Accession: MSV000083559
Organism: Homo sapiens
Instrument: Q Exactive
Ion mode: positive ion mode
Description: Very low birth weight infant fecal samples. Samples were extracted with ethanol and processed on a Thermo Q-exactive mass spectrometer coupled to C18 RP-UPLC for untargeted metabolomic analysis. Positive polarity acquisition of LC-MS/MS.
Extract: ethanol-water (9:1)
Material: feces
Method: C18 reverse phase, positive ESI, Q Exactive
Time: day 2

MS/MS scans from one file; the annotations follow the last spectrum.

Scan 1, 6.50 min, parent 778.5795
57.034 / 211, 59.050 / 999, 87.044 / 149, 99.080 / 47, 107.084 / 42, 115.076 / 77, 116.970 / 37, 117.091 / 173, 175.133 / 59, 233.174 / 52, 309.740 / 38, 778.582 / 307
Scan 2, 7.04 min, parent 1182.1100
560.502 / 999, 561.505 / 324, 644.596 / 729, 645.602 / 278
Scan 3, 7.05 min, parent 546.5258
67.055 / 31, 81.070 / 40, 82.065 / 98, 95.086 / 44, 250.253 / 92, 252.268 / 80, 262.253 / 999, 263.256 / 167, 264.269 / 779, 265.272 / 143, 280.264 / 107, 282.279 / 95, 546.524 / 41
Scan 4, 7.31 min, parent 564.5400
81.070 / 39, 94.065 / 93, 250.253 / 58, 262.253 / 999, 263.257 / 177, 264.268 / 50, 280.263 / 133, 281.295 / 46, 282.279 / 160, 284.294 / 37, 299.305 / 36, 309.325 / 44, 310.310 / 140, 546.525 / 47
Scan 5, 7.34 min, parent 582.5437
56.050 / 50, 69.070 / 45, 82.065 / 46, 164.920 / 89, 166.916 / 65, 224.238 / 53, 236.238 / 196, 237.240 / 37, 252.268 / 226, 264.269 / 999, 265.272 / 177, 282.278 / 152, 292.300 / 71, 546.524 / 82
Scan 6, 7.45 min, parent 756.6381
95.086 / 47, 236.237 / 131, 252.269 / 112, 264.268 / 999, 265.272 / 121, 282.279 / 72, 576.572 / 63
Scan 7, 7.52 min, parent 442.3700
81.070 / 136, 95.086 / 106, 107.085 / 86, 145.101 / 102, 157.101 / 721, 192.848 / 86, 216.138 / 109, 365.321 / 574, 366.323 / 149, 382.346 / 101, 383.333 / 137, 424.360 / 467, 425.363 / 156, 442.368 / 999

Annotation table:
1 (778.5795): Lipid HexCer 37:2;O3 (C43H81NO9, [M+Na]+); chains and positions are not fixed. This ion alone may not settle the call.
2 (1182.1100): Unassigned.
3 (546.5258): Cer 36:2;O2, C36H69NO3, [M+H-H2O]+; ceramide by its class-specific fragments. Sum composition; the individual chains are not resolved.
4 (564.5400): No confident match or formula.
5 (582.5437): Lipid Cer 36:1;O3 (C36H71NO4, [M+H]+); chains and positions are not fixed.
6 (756.6381): Level 3: HexCer 18:1;O2/20:0 | C44H85NO8 | [M+H]+.
7 (442.3700): The ion is C29H48NO2+.
